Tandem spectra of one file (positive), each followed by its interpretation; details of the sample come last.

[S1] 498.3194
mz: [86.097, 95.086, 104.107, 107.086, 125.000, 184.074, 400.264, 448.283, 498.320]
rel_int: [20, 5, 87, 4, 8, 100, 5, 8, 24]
label: ["C5H12N+", "C7H11+", "C5H14NO+", "C8H11+", "C2H6O4P+", "C5H15NO4P+", null, "C22H43NO6P+", "precursor"]
Call: Ion C23H49NO8P+, likely [M+H]+ of C23H48NO8P; structure open. Eluted at 9.5 min.

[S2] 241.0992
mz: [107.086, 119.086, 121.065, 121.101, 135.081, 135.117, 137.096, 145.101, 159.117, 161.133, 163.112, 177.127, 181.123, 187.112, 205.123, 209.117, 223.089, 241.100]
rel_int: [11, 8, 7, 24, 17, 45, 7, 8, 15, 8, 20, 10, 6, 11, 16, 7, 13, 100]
label: ["C8H11+", "C9H11+", "C8H9O+", "C9H13+", "C9H11O+", "C10H15+", "C9H13O+", "C11H13+", "C12H15+", "C12H17+", "C11H15O+", "C12H17O+", "C11H17O2+", "C13H15O+", "C13H17O2+", null, "C13H16ClO+", "precursor"]
Call: Composition C13H18ClO2+; not identified further. Eluted at 8.2 min.

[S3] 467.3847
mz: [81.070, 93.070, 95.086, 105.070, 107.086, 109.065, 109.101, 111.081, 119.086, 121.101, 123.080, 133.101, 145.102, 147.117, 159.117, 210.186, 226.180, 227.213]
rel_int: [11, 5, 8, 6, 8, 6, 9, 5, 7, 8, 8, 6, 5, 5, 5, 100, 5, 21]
label: ["C6H9+", "C7H9+", "C7H11+", "C8H9+", "C8H11+", "C7H9O+", "C8H13+", "C7H11O+", "C9H11+", "C9H13+", "C8H11O+", "C10H13+", "C11H13+", "C11H15+", "C12H15+", "C13H24NO+", "C13H24NO2+", "C13H27N2O+"]
Call: Composition C27H51N2O4+; not identified further. Eluted at 10.5 min.

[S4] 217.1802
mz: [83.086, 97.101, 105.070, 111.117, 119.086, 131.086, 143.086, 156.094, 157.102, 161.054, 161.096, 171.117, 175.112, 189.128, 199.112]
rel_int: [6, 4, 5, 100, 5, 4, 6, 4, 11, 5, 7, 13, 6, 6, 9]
label: ["C6H11+", "C7H13+", "C8H9+", "C8H15+", "C9H11+", null, null, null, null, null, null, null, null, null, null]
Call: Ion C12H25O3+, likely [M+H]+ of C12H24O3; structure open. Eluted at 9.7 min.

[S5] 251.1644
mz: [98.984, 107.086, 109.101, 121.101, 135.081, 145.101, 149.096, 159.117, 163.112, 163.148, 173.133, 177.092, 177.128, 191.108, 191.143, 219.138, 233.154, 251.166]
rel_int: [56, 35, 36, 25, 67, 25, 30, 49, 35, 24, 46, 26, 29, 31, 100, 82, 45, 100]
label: [null, "C8H11+", "C8H13+", "C9H13+", "C9H11O+", "C11H13+", "C10H13O+", "C12H15+", "C11H15O+", "C12H19+", "C13H17+", "C11H13O2+", "C12H17O+", "C12H15O2+", "C13H19O+", "C14H19O2+", "C15H21O2+", "precursor"]
Call: Level 3: related to the [M+H]+ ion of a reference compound, CC(C(=O)O)=C1CCC2(C)CCC(=O)C(C)C2C1=O, with +H2 -O (-13.9793 Da). Formula C15H22O3, [M+H]+. The link is tentative. Eluted at 9.4 min.

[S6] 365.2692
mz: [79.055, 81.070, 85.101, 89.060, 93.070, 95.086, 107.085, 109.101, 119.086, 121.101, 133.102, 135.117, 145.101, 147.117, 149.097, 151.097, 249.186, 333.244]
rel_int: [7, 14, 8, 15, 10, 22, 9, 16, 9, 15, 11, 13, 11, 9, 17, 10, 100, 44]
label: ["C6H7+", "C6H9+", "C6H13+", null, "C7H9+", "C7H11+", "C8H11+", "C8H13+", "C9H11+", "C9H13+", "C10H13+", "C10H15+", "C11H13+", "C11H15+", "C10H13O+", "C6H15O4+", "C16H25O2+", "C21H33O3+"]
Call: Composition C22H37O4+; not identified further. Eluted at 11.2 min.

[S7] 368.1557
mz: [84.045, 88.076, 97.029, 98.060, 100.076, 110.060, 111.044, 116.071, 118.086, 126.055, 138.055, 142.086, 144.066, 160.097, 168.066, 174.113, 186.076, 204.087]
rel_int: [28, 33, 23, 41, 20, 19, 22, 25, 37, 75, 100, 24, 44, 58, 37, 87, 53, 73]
label: ["C4H6NO+", "C4H10NO+", "C5H5O2+", "C5H8NO+", "C5H10NO+", "C6H8NO+", "C6H7O2+", "C5H10NO2+", "C5H12NO2+", "C6H8NO2+", "C7H8NO2+", "C7H12NO2+", "C6H10NO3+", "C7H14NO3+", "C8H10NO3+", "C8H16NO3+", "C8H12NO4+", "C8H14NO5+"]
Call: Ion C14H26NO10+, likely [M+H]+ of C14H25NO10; structure open. Eluted at 0.9 min.

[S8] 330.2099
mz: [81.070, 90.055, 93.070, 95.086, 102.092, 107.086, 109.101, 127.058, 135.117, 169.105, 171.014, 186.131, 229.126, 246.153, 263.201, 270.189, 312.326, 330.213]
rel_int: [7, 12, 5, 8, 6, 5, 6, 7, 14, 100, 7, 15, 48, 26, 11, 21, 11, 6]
label: ["C6H9+", "C3H8NO2+", "C7H9+", "C7H11+", "C5H12NO+", "C8H11+", "C8H13+", "C7H11S+", "C10H15+", "C10H17S+", null, "C10H20NS+", "C12H21O2S+", "C12H24NO2S+", "C17H27O2+", "C15H28NOS+", null, "precursor"]
Call: Ion C17H32NO3S+, likely [M+H]+ of C17H31NO3S; structure open. Eluted at 10.5 min.

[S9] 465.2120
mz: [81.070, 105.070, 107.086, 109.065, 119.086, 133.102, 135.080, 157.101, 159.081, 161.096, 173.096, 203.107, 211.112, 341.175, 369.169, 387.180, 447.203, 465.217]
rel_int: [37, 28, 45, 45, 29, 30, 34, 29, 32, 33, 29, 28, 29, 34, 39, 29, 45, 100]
label: ["C6H9+", "C8H9+", "C8H11+", "C7H9O+", "C9H11+", "C10H13+", "C9H11O+", "C12H13+", "C11H11O+", "C11H13O+", "C12H13O+", "C13H15O2+", "C15H15O+", "C21H25O4+", null, "C22H27O6+", "C24H31O8+", "precursor"]
Call: Composition C24H33O9+; not identified further. This ion alone may not settle the call. Eluted at 7.1 min.

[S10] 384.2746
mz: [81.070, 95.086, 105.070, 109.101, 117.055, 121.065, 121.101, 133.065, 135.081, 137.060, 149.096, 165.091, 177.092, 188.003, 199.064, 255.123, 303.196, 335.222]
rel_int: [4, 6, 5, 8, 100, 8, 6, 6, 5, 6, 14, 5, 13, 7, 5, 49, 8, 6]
label: ["C6H9+", "C7H11+", "C8H9+", "C8H13+", "C5H9O3+", "C8H9O+", "C9H13+", "C9H9O+", "C9H11O+", "C8H9O2+", "C10H13O+", "C10H13O2+", "C11H13O2+", null, null, "C13H19O5+", "C19H27O3+", "C20H31O4+"]
Call: Ion C21H38NO5+, likely [M+NH4]+ of C21H34O5; structure open. Likely class: Benzene and substituted derivatives. Eluted at 10.8 min.
Possible structures for C21H34O5 [M+NH4]+ (probability): 0.17 COC(=O)COCCOCCOc1ccc(C(C)(C)CC(C)(C)C)cc1 (in silico); 0.83 other

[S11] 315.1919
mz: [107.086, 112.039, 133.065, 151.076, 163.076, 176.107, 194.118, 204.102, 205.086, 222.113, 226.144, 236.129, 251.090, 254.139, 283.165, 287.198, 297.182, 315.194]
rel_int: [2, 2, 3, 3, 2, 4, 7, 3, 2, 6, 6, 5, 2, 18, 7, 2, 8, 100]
label: ["C8H11+", "C5H6NO2+", "C9H9O+", "C9H11O2+", "C10H11O2+", null, "C11H16NO2+", "C12H14NO2+", "C12H13O3+", "C12H16NO3+", "C12H20NO3+", "C13H18NO3+", null, "C13H20NO4+", "C14H23N2O4+", "C14H27N2O4+", "C15H25N2O4+", "precursor"]
Call: Best formula C15H26N2O5 as [M+H]+; not identified further. Eluted at 3.3 min.

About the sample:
Source given for the study: environmental samples
Mass spectrometer: Q Exactive
Study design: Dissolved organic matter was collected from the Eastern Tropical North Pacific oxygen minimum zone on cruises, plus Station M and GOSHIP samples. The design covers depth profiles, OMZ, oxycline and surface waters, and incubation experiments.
Extract: solid phase extraction (PPL), methanol
Method: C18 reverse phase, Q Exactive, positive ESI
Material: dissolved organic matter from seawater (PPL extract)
Data set: Lab ETNP 2017 and 2018
